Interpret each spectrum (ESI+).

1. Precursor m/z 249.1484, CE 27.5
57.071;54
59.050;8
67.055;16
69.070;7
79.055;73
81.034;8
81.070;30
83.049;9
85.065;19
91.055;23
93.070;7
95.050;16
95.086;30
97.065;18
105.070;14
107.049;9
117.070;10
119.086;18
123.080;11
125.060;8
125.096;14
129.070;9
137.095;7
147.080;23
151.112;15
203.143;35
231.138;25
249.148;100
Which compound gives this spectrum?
Composition C15H21O3+; not identified further. Estimated probability 1.00.
Peak assignments: 57.071 C4H9+; 59.050 C3H7O+; 67.055 C5H7+; 69.070 C5H9+; 79.055 C6H7+; 81.034 C5H5O+; 81.070 C6H9+; 83.049 C5H7O+; 85.065 C5H9O+; 91.055 C7H7+; 93.070 C7H9+; 95.050 C6H7O+; 95.086 C7H11+; 97.065 C6H9O+; 105.070 C8H9+; 107.049 C7H7O+; 117.070 C9H9+; 119.086 C9H11+; 123.080 C8H11O+; 125.060 C7H9O2+; 125.096 C8H13O+; 129.070 C10H9+; 137.095 C9H13O+; 147.080 C10H11O+; 151.112 C10H15O+ (C5H6O2 lost); 203.143 C14H19O+ (CH2O2 lost); 231.138 C15H19O2+ (H2O lost); 249.148 precursor

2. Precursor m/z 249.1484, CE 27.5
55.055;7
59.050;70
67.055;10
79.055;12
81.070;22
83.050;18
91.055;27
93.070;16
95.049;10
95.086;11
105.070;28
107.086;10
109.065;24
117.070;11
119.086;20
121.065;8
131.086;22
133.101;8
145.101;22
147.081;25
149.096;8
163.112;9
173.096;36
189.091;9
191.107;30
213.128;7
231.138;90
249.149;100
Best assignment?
Composition C15H21O3+; not identified further. Estimated probability 1.00.
Peak assignments: 55.055 C4H7+; 59.050 C3H7O+; 67.055 C5H7+; 79.055 C6H7+; 81.070 C6H9+; 83.050 C5H7O+; 91.055 C7H7+; 93.070 C7H9+; 95.049 C6H7O+; 95.086 C7H11+; 105.070 C8H9+; 107.086 C8H11+; 109.065 C7H9O+; 117.070 C9H9+; 119.086 C9H11+; 121.065 C8H9O+; 131.086 C10H11+; 133.101 C10H13+; 145.101 C11H13+; 147.081 C10H11O+; 149.096 C10H13O+; 163.112 C11H15O+ (C4H6O2 lost); 173.096 C12H13O+ (C3H8O2 lost); 189.091 C12H13O2+ (C3H8O lost); 191.107 C12H15O2+ (C3H6O lost); 213.128 C15H17O+ (2 H2O lost); 231.138 C15H19O2+ (H2O lost); 249.149 precursor

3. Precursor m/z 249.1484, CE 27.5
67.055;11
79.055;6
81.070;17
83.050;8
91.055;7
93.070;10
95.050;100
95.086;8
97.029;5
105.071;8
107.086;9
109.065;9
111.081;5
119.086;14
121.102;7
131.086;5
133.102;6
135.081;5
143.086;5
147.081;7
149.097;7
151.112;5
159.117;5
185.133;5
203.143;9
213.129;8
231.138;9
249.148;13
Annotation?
C15H21O3+; most likely C15H20O3 as [M+H]+. No structure assigned. Estimated probability 0.83.
Peak assignments: 67.055 C5H7+; 79.055 C6H7+; 81.070 C6H9+; 83.050 C5H7O+; 91.055 C7H7+; 93.070 C7H9+; 95.050 C6H7O+; 95.086 C7H11+; 97.029 C5H5O2+; 105.071 C8H9+; 107.086 C8H11+; 109.065 C7H9O+; 111.081 C7H11O+; 119.086 C9H11+; 121.102 C9H13+; 131.086 C10H11+; 133.102 C10H13+; 135.081 C9H11O+; 143.086 C11H11+; 147.081 C10H11O+; 149.097 C10H13O+; 151.112 C10H15O+ (C5H6O2 lost); 159.117 C12H15+ (C3H6O3 lost); 185.133 C14H17+ (CH2O2 + H2O lost); 203.143 C14H19O+ (CH2O2 lost); 231.138 C15H19O2+ (H2O lost); 249.148 precursor

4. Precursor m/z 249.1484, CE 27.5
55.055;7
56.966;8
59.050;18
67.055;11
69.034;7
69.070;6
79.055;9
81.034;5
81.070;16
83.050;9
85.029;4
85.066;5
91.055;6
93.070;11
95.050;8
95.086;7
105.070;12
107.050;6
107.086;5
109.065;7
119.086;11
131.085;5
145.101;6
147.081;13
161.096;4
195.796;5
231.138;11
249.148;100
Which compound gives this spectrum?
C15H21O3+; most likely C15H20O3 as [M+H]+. No structure assigned. Estimated probability 0.92.
Peak assignments: 55.055 C4H7+; 59.050 C3H7O+; 67.055 C5H7+; 69.034 C4H5O+; 69.070 C5H9+; 79.055 C6H7+; 81.034 C5H5O+; 81.070 C6H9+; 83.050 C5H7O+; 85.029 C4H5O2+; 85.066 C5H9O+; 91.055 C7H7+; 93.070 C7H9+; 95.050 C6H7O+; 95.086 C7H11+; 105.070 C8H9+; 107.050 C7H7O+; 107.086 C8H11+; 109.065 C7H9O+; 119.086 C9H11+; 131.085 C10H11+; 145.101 C11H13+; 147.081 C10H11O+; 161.096 C11H13O+ (C4H8O2 lost); 231.138 C15H19O2+ (H2O lost); 249.148 precursor

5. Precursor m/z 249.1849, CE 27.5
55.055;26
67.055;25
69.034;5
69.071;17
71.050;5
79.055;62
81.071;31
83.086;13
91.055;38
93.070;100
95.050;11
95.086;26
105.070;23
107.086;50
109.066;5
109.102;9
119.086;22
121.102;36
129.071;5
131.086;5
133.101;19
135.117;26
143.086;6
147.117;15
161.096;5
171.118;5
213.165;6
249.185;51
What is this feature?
Composition C16H25O2+; not identified further. Estimated probability 0.99.
Peak assignments: 55.055 C4H7+; 67.055 C5H7+; 69.034 C4H5O+; 69.071 C5H9+; 71.050 C4H7O+; 79.055 C6H7+; 81.071 C6H9+; 83.086 C6H11+; 91.055 C7H7+; 93.070 C7H9+; 95.050 C6H7O+; 95.086 C7H11+; 105.070 C8H9+; 107.086 C8H11+; 109.066 C7H9O+; 109.102 C8H13+; 119.086 C9H11+; 121.102 C9H13+; 129.071 C10H9+; 131.086 C10H11+; 133.101 C10H13+; 135.117 C10H15+; 147.117 C11H15+; 161.096 C11H13O+ (C5H12O lost); 171.118 C13H15+ (C3H10O2 lost); 213.165 C16H21+ (2 H2O lost); 249.185 precursor

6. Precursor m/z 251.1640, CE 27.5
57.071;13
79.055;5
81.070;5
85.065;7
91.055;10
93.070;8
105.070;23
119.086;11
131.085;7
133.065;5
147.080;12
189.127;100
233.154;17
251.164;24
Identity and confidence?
Composition C15H23O3+; not identified further. Estimated probability 0.99.
Peak assignments: 57.071 C4H9+; 79.055 C6H7+; 81.070 C6H9+; 85.065 C5H9O+; 91.055 C7H7+; 93.070 C7H9+; 105.070 C8H9+; 119.086 C9H11+; 131.085 C10H11+; 133.065 C9H9O+; 147.080 C10H11O+; 189.127 C13H17O+ (C2H6O2 lost); 233.154 C15H21O2+ (H2O lost); 251.164 precursor

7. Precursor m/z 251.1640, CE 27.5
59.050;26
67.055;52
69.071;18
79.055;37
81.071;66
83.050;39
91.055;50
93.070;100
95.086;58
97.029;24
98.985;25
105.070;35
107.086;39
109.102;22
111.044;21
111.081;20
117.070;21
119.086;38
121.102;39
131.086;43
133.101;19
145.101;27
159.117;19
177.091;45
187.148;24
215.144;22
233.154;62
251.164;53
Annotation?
Composition C15H23O3+; not identified further. Estimated probability 1.00.
Peak assignments: 59.050 C3H7O+; 67.055 C5H7+; 69.071 C5H9+; 79.055 C6H7+; 81.071 C6H9+; 83.050 C5H7O+; 91.055 C7H7+; 93.070 C7H9+; 95.086 C7H11+; 97.029 C5H5O2+; 105.070 C8H9+; 107.086 C8H11+; 109.102 C8H13+; 111.044 C6H7O2+; 111.081 C7H11O+; 117.070 C9H9+; 119.086 C9H11+; 121.102 C9H13+; 131.086 C10H11+; 133.101 C10H13+; 145.101 C11H13+; 159.117 C12H15+ (C3H8O3 lost); 177.091 C11H13O2+ (C4H10O lost); 187.148 C14H19+ (CH2O2 + H2O lost); 215.144 C15H19O+ (2 H2O lost); 233.154 C15H21O2+ (H2O lost); 251.164 precursor

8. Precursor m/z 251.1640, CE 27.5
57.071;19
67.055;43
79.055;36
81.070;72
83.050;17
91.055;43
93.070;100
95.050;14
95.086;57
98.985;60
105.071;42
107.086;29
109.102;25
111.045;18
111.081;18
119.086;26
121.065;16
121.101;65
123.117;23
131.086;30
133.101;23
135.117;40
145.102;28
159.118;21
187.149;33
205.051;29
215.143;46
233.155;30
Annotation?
Composition C15H23O3+; not identified further. Estimated probability 1.00.
Peak assignments: 57.071 C4H9+; 67.055 C5H7+; 79.055 C6H7+; 81.070 C6H9+; 83.050 C5H7O+; 91.055 C7H7+; 93.070 C7H9+; 95.086 C7H11+; 105.071 C8H9+; 107.086 C8H11+; 109.102 C8H13+; 111.045 C6H7O2+; 111.081 C7H11O+; 119.086 C9H11+; 121.065 C8H9O+; 121.101 C9H13+; 123.117 C9H15+; 131.086 C10H11+; 133.101 C10H13+; 135.117 C10H15+; 145.102 C11H13+; 159.118 C12H15+ (C3H8O3 lost); 187.149 C14H19+ (CH2O2 + H2O lost); 215.143 C15H19O+ (2 H2O lost)

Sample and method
Species named by the depositors: Ginkgo biloba
Mass spectrometer: Q Exactive
Title: Reference metabolome of Ginkgo biloba, several tissues, redundant spectra removed
